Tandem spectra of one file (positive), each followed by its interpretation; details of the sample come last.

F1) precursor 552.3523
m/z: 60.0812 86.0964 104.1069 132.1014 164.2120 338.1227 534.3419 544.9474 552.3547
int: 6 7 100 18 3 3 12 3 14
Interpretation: The ion is best explained as C30H50NO8+. Retention time: 311 s.
Peak assignments: 60.0812 = C3H10N+; 86.0964 = C5H12N+; 104.1069 = C5H14NO+; 132.1014 = C6H14NO2+; 534.3419 = C30H48NO7+ (loss of H2O); 552.3547 = C30H50NO8+ (precursor)

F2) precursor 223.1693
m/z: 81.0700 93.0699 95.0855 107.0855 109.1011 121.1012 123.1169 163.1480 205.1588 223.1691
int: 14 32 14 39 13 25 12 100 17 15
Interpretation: Ion formula C14H23O2+; adduct and structure open. Retention time: 306 s.
Peak assignments: 81.0700 = C6H9+; 93.0699 = C7H9+; 95.0855 = C7H11+; 107.0855 = C8H11+; 109.1011 = C8H13+; 121.1012 = C9H13+; 123.1169 = C9H15+; 163.1480 = C12H19+ (loss of C2H4O2); 205.1588 = C14H21O+ (loss of H2O); 223.1691 = C14H23O2+ (precursor)

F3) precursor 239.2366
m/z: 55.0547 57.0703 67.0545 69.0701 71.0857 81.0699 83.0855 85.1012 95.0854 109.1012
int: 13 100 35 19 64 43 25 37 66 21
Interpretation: Ion formula C16H31O+; adduct and structure open. Retention time: 369 s.
Peak assignments: 55.0547 = C4H7+; 57.0703 = C4H9+; 67.0545 = C5H7+; 69.0701 = C5H9+; 71.0857 = C5H11+; 81.0699 = C6H9+; 83.0855 = C6H11+; 85.1012 = C6H13+; 95.0854 = C7H11+; 109.1012 = C8H13+

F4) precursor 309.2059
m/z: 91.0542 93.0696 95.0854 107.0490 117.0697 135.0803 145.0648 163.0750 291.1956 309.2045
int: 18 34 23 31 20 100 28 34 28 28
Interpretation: Ion formula C18H29O4+; adduct and structure open. Retention time: 277 s.
Peak assignments: 91.0542 = C7H7+; 93.0696 = C7H9+; 95.0854 = C7H11+; 107.0490 = C7H7O+; 117.0697 = C9H9+; 135.0803 = C9H11O+; 145.0648 = C10H9O+; 163.0750 = C10H11O2+; 291.1956 = C18H27O3+ (loss of H2O); 309.2045 = C18H29O4+ (precursor)

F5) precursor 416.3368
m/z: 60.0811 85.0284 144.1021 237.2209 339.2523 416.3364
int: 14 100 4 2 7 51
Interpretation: Lipid: CAR 16:0;O (C23H45NO5, [M+H]+). Retention time: 309 s.
Peak assignments: 60.0811 = C3H10N+; 85.0284 = C4H5O2+; 339.2523 = C20H35O4+ (loss of C3H11NO); 416.3364 = C23H46NO5+ (precursor)

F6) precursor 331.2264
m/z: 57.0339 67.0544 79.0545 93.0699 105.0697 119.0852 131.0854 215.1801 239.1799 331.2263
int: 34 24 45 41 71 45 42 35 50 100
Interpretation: Ion formula C21H31O3+; adduct and structure open. Retention time: 314 s.
Peak assignments: 57.0339 = C3H5O+; 67.0544 = C5H7+; 79.0545 = C6H7+; 93.0699 = C7H9+; 105.0697 = C8H9+; 119.0852 = C9H11+; 131.0854 = C10H11+; 215.1801 = C16H23+; 239.1799 = C18H23+ (loss of C3H8O3); 331.2263 = C21H31O3+ (precursor)

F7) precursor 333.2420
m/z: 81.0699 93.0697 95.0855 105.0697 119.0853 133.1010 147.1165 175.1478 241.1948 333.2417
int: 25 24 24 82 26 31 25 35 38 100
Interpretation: Ion formula C21H33O3+; adduct and structure open. Retention time: 320 s.
Peak assignments: 81.0699 = C6H9+; 93.0697 = C7H9+; 95.0855 = C7H11+; 105.0697 = C8H9+; 119.0853 = C9H11+; 133.1010 = C10H13+; 147.1165 = C11H15+; 175.1478 = C13H19+; 241.1948 = C18H25+ (loss of C3H8O3); 333.2417 = C21H33O3+ (precursor)

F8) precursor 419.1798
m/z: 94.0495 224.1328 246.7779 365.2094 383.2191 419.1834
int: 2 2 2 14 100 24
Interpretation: Not annotated. Retention time: 348 s.

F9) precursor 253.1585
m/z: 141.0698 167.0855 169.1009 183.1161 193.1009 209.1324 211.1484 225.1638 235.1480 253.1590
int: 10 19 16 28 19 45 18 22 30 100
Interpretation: Ion formula C18H21O+; adduct and structure open. Retention time: 301 s.
Peak assignments: 141.0698 = C11H9+; 167.0855 = C13H11+ (loss of C5H10O); 169.1009 = C13H13+ (loss of C5H8O); 183.1161 = C14H15+ (loss of C4H6O); 193.1009 = C15H13+ (loss of C3H8O); 209.1324 = C16H17+ (loss of C2H4O); 211.1484 = C16H19+ (loss of C2H2O); 225.1638 = C17H21+ (loss of CO); 235.1480 = C18H19+ (loss of H2O); 253.1590 = C18H21O+ (precursor)

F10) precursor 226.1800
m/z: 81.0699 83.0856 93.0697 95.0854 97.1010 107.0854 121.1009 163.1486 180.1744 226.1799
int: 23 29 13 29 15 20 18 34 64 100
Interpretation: Ion formula C13H24NO2+; adduct and structure open. Retention time: 262 s.
Peak assignments: 81.0699 = C6H9+; 83.0856 = C6H11+; 93.0697 = C7H9+; 95.0854 = C7H11+; 97.1010 = C7H13+; 107.0854 = C8H11+; 121.1009 = C9H13+; 163.1486 = C12H19+ (loss of CH5NO2); 180.1744 = C12H22N+ (loss of CH2O2); 226.1799 = C13H24NO2+ (precursor)

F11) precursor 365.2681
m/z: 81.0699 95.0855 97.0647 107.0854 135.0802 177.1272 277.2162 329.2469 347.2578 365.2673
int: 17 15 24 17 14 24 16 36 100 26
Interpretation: C22H37O4+; most likely C22H36O4 as [M+H]+. No structure assigned. Retention time: 371 s.
Peak assignments: 81.0699 = C6H9+; 95.0855 = C7H11+; 97.0647 = C6H9O+; 107.0854 = C8H11+; 135.0802 = C9H11O+; 177.1272 = C12H17O+; 277.2162 = C18H29O2+ (loss of C4H8O2); 329.2469 = C22H33O2+ (loss of 2 H2O); 347.2578 = C22H35O3+ (loss of H2O); 365.2673 = C22H37O4+ (precursor)

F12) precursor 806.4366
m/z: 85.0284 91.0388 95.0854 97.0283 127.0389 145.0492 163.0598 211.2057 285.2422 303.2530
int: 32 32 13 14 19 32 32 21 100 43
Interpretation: C35H68NO19+; most likely C35H64O19 as [M+NH4]+. No structure assigned. Retention time: 322 s.
Peak assignments: 85.0284 = C4H5O2+; 91.0388 = C3H7O3+; 95.0854 = C7H11+; 97.0283 = C5H5O2+; 127.0389 = C6H7O3+; 145.0492 = C6H9O4+; 163.0598 = C6H11O5+; 211.2057 = C14H27O+; 285.2422 = C17H33O3+; 303.2530 = C17H35O4+

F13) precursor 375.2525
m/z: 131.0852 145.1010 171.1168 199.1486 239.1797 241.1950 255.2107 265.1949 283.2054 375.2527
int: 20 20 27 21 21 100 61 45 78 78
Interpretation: Ion formula C23H35O4+; adduct and structure open. Retention time: 340 s.
Peak assignments: 131.0852 = C10H11+; 145.1010 = C11H13+; 171.1168 = C13H15+; 199.1486 = C15H19+; 239.1797 = C18H23+; 241.1950 = C18H25+; 255.2107 = C19H27+; 265.1949 = C20H25+; 283.2054 = C20H27O+ (loss of C3H8O3); 375.2527 = C23H35O4+ (precursor)

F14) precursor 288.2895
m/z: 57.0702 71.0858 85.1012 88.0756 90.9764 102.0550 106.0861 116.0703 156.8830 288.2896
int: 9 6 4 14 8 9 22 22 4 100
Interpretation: Ion formula C17H38NO2+; adduct and structure open. Class: Fatty Acyls. Retention time: 312 s.
Peak assignments: 57.0702 = C4H9+; 71.0858 = C5H11+; 85.1012 = C6H13+; 288.2896 = C17H38NO2+ (precursor)

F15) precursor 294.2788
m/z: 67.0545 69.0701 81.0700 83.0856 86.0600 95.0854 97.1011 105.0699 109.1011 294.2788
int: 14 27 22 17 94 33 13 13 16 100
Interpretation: Ion formula C19H36NO+; adduct and structure open. Retention time: 358 s.
Peak assignments: 67.0545 = C5H7+; 69.0701 = C5H9+; 81.0700 = C6H9+; 83.0856 = C6H11+; 86.0600 = C4H8NO+; 95.0854 = C7H11+; 97.1011 = C7H13+; 105.0699 = C8H9+; 109.1011 = C8H13+; 294.2788 = C19H36NO+ (precursor)

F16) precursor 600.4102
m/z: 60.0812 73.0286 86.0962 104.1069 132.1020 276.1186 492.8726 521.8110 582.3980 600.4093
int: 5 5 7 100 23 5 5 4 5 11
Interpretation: C32H58NO9+ fits the precursor and fragments; [M+H]+ of C32H57NO9. Structure not assigned. Retention time: 294 s.
Peak assignments: 60.0812 = C3H10N+; 73.0286 = C3H5O2+; 86.0962 = C5H12N+; 104.1069 = C5H14NO+; 132.1020 = C6H14NO2+; 582.3980 = C32H56NO8+ (loss of H2O); 600.4093 = C32H58NO9+ (precursor)

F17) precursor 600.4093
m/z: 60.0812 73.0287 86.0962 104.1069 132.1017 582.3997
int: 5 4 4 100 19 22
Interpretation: Formula C32H57NO9 ([M+H]+), rings plus double bonds: 5. No structure assigned. Retention time: 344 s.
Peak assignments: 60.0812 = C3H10N+; 73.0287 = C3H5O2+; 104.1069 = C5H14NO+; 132.1017 = C6H14NO2+; 582.3997 = C32H56NO8+ (loss of H2O)

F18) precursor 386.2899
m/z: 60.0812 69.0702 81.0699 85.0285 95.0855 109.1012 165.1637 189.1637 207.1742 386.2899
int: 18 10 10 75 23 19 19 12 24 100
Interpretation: CAR 14:1;O, C21H39NO5, [M+H]+; acylcarnitine by its class-specific fragments. Retention time: 248 s.
Peak assignments: 60.0812 = C3H10N+; 69.0702 = C5H9+; 81.0699 = C6H9+; 85.0285 = C4H5O2+; 95.0855 = C7H11+; 109.1012 = C8H13+; 165.1637 = C12H21+; 189.1637 = C14H21+; 207.1742 = C14H23O+; 386.2899 = C21H40NO5+ (precursor)

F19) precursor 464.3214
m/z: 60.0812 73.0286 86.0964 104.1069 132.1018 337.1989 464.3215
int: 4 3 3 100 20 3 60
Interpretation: Precursor ion composition C23H46NO8+; no structure assigned. Retention time: 253 s.

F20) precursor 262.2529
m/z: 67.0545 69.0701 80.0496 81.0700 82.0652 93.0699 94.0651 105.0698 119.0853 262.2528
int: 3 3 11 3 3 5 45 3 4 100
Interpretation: Ion formula C18H32N+; adduct and structure open. Retention time: 296 s.
Peak assignments: 67.0545 = C5H7+; 69.0701 = C5H9+; 80.0496 = C5H6N+; 81.0700 = C6H9+; 82.0652 = C5H8N+; 93.0699 = C7H9+; 94.0651 = C6H8N+; 105.0698 = C8H9+; 119.0853 = C9H11+; 262.2528 = C18H32N+ (precursor)

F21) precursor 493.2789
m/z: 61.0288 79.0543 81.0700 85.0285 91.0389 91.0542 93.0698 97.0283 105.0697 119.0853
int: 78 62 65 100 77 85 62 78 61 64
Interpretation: Ion formula C27H41O8+; adduct and structure open. Retention time: 338 s.
Peak assignments: 61.0288 = C2H5O2+; 79.0543 = C6H7+; 81.0700 = C6H9+; 85.0285 = C4H5O2+; 91.0389 = C3H7O3+; 91.0542 = C7H7+; 93.0698 = C7H9+; 97.0283 = C5H5O2+; 105.0697 = C8H9+; 119.0853 = C9H11+

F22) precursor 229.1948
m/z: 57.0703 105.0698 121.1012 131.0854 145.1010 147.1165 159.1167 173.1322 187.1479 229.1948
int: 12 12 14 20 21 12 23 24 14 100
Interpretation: Ion formula C17H25+; adduct and structure open. Retention time: 319 s.
Peak assignments: 57.0703 = C4H9+; 105.0698 = C8H9+; 121.1012 = C9H13+; 131.0854 = C10H11+ (loss of C7H14); 145.1010 = C11H13+ (loss of C6H12); 147.1165 = C11H15+ (loss of C6H10); 159.1167 = C12H15+ (loss of C5H10); 173.1322 = C13H17+ (loss of C4H8); 187.1479 = C14H19+ (loss of C3H6); 229.1948 = C17H25+ (precursor)

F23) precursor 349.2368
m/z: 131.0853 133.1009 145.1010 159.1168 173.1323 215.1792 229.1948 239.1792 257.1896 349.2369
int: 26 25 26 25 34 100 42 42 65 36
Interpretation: Ion formula C21H33O4+; adduct and structure open. Retention time: 337 s.
Peak assignments: 131.0853 = C10H11+; 133.1009 = C10H13+; 145.1010 = C11H13+; 159.1168 = C12H15+; 173.1323 = C13H17+; 215.1792 = C16H23+; 229.1948 = C17H25+; 239.1792 = C18H23+; 257.1896 = C18H25O+ (loss of C3H8O3); 349.2369 = C21H33O4+ (precursor)

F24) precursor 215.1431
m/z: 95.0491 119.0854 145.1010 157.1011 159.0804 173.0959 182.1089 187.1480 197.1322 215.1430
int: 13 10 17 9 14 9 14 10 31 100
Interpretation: Ion formula C15H19O+; adduct and structure open. Retention time: 285 s.
Peak assignments: 95.0491 = C6H7O+; 119.0854 = C9H11+ (loss of C6H8O); 145.1010 = C11H13+ (loss of C4H6O); 157.1011 = C12H13+ (loss of C3H6O); 159.0804 = C11H11O+ (loss of C4H8); 173.0959 = C12H13O+ (loss of C3H6); 182.1089 = C14H14+•; 187.1480 = C14H19+ (loss of CO); 197.1322 = C15H17+ (loss of H2O); 215.1430 = C15H19O+ (precursor)

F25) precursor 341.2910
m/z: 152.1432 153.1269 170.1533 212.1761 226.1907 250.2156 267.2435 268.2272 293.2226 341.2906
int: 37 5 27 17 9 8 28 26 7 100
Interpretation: Ion formula C18H37N4O2+; adduct and structure open. Retention time: 260 s.
Peak assignments: 152.1432 = C10H18N+; 153.1269 = C10H17O+; 170.1533 = C10H20NO+; 212.1761 = C11H22N3O+; 226.1907 = C12H24N3O+; 250.2156 = C16H28NO+ (loss of C2H9N3O); 267.2435 = C16H31N2O+ (loss of C2H6N2O); 268.2272 = C16H30NO2+ (loss of C2H7N3); 341.2906 = C18H37N4O2+ (precursor)

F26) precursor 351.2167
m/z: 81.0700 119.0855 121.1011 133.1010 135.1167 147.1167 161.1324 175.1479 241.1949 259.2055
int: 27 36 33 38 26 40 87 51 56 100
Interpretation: Ion formula C20H31O5+; adduct and structure open. Retention time: 325 s.
Peak assignments: 81.0700 = C6H9+; 119.0855 = C9H11+; 121.1011 = C9H13+; 133.1010 = C10H13+; 135.1167 = C10H15+; 147.1167 = C11H15+; 161.1324 = C12H17+; 175.1479 = C13H19+; 241.1949 = C18H25+; 259.2055 = C18H27O+ (loss of C2H4O4)

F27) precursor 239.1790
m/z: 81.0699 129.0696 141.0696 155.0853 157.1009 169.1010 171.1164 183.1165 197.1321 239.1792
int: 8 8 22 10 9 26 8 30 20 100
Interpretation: Ion formula C18H23+; adduct and structure open. Retention time: 343 s.
Peak assignments: 81.0699 = C6H9+; 129.0696 = C10H9+; 141.0696 = C11H9+ (loss of C7H14); 155.0853 = C12H11+ (loss of C6H12); 157.1009 = C12H13+ (loss of C6H10); 169.1010 = C13H13+ (loss of C5H10); 171.1164 = C13H15+ (loss of C5H8); 183.1165 = C14H15+ (loss of C4H8); 197.1321 = C15H17+ (loss of C3H6); 239.1792 = C18H23+ (precursor)

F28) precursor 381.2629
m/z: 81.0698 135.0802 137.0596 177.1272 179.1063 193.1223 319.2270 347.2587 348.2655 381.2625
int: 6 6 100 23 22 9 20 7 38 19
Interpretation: Tentative composition C22H37O5+. Another ion of the same compound would help confirm this. Retention time: 356 s.
Peak assignments: 81.0698 = C6H9+; 135.0802 = C9H11O+; 137.0596 = C8H9O2+; 177.1272 = C12H17O+; 179.1063 = C11H15O2+; 193.1223 = C12H17O2+; 319.2270 = C20H31O3+ (loss of C2H6O2); 381.2625 = C22H37O5+ (precursor)

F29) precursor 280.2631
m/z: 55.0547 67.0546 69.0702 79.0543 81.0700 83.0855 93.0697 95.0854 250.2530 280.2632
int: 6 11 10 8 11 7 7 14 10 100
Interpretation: Ion formula C18H34NO+; adduct and structure open. Retention time: 345 s.
Peak assignments: 55.0547 = C4H7+; 67.0546 = C5H7+; 69.0702 = C5H9+; 79.0543 = C6H7+; 81.0700 = C6H9+; 83.0855 = C6H11+; 93.0697 = C7H9+; 95.0854 = C7H11+; 250.2530 = C17H32N+ (loss of CH2O); 280.2632 = C18H34NO+ (precursor)

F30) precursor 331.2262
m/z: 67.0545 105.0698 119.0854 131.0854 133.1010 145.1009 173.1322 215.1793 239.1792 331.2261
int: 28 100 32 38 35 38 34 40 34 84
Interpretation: Ion formula C21H31O3+; adduct and structure open. Retention time: 342 s.
Peak assignments: 67.0545 = C5H7+; 105.0698 = C8H9+; 119.0854 = C9H11+; 131.0854 = C10H11+; 133.1010 = C10H13+; 145.1009 = C11H13+; 173.1322 = C13H17+; 215.1793 = C16H23+; 239.1792 = C18H23+ (loss of C3H8O3); 331.2261 = C21H31O3+ (precursor)

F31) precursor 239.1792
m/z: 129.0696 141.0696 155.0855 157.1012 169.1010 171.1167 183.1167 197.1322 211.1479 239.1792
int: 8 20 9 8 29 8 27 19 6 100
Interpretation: Ion formula C18H23+; adduct and structure open. Retention time: 318 s.
Peak assignments: 129.0696 = C10H9+; 141.0696 = C11H9+ (loss of C7H14); 155.0855 = C12H11+ (loss of C6H12); 157.1012 = C12H13+ (loss of C6H10); 169.1010 = C13H13+ (loss of C5H10); 171.1167 = C13H15+ (loss of C5H8); 183.1167 = C14H15+ (loss of C4H8); 197.1322 = C15H17+ (loss of C3H6); 211.1479 = C16H19+ (loss of C2H4); 239.1792 = C18H23+ (precursor)

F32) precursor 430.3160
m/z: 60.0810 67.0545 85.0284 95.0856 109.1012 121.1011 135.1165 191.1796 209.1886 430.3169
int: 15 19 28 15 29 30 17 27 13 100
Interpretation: CAR 16:1;O2, C23H43NO6, [M+H]+; acylcarnitine by its class-specific fragments. Retention time: 263 s.
Peak assignments: 60.0810 = C3H10N+; 67.0545 = C5H7+; 85.0284 = C4H5O2+; 95.0856 = C7H11+; 109.1012 = C8H13+; 121.1011 = C9H13+; 135.1165 = C10H15+; 191.1796 = C14H23+; 430.3169 = C23H44NO6+ (precursor)

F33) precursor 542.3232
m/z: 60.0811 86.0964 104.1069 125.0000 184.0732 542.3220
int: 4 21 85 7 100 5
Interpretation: Fragments are those of a lysophosphatidylcholine. Mass fits LPC 20:5, C28H48NO7P, as [M+H]+. Retention time: 347 s.
Peak assignments: 86.0964 = C5H12N+; 104.1069 = C5H14NO+; 125.0000 = C2H6O4P+; 184.0732 = C5H15NO4P+; 542.3220 = C28H49NO7P+ (precursor)

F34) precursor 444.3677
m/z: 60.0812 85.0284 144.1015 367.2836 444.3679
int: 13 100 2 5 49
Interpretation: [M+H]+ of CAR 18:0;O, C25H49NO5 (rule-based lipid annotation). Retention time: 354 s.
Peak assignments: 60.0812 = C3H10N+; 85.0284 = C4H5O2+; 367.2836 = C22H39O4+ (loss of C3H11NO); 444.3679 = C25H50NO5+ (precursor)

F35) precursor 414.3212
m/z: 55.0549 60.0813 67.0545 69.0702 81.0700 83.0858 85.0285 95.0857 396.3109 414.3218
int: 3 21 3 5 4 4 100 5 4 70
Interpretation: Lipid: CAR 16:1;O (C23H43NO5, [M+H]+). Retention time: 298 s.
Peak assignments: 60.0813 = C3H10N+; 69.0702 = C5H9+; 83.0858 = C6H11+; 85.0285 = C4H5O2+; 95.0857 = C7H11+; 414.3218 = C23H44NO5+ (precursor)

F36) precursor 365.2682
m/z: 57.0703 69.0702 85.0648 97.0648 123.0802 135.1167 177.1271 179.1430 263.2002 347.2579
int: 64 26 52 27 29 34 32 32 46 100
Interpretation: Ion formula C22H37O4+; adduct and structure open. Retention time: 347 s.
Peak assignments: 57.0703 = C4H9+; 69.0702 = C5H9+; 85.0648 = C5H9O+; 97.0648 = C6H9O+; 123.0802 = C8H11O+; 135.1167 = C10H15+; 177.1271 = C12H17O+; 179.1430 = C12H19O+; 263.2002 = C17H27O2+; 347.2579 = C22H35O3+ (loss of H2O)

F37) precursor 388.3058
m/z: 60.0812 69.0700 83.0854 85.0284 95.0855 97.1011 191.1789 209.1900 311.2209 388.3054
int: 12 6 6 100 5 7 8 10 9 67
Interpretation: Fragments are those of a acylcarnitine. Mass fits CAR 14:0;O, C21H41NO5, as [M+H]+. Retention time: 260 s.
Peak assignments: 60.0812 = C3H10N+; 69.0700 = C5H9+; 83.0854 = C6H11+; 85.0284 = C4H5O2+; 95.0855 = C7H11+; 97.1011 = C7H13+; 191.1789 = C14H23+; 209.1900 = C14H25O+; 311.2209 = C18H31O4+ (loss of C3H11NO); 388.3054 = C21H42NO5+ (precursor)

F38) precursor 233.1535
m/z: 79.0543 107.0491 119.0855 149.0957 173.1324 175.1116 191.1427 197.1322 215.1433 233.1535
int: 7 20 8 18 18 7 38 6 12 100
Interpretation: Ion formula C15H21O2+; adduct and structure open. Retention time: 287 s.
Peak assignments: 79.0543 = C6H7+; 107.0491 = C7H7O+; 119.0855 = C9H11+; 149.0957 = C10H13O+ (loss of C5H8O); 173.1324 = C13H17+ (loss of C2H4O2); 175.1116 = C12H15O+ (loss of C3H6O); 191.1427 = C13H19O+ (loss of C2H2O); 197.1322 = C15H17+ (loss of 2 H2O); 215.1433 = C15H19O+ (loss of H2O); 233.1535 = C15H21O2+ (precursor)

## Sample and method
Source given for the study: environmental samples
Instrument: Q Exactive
Method: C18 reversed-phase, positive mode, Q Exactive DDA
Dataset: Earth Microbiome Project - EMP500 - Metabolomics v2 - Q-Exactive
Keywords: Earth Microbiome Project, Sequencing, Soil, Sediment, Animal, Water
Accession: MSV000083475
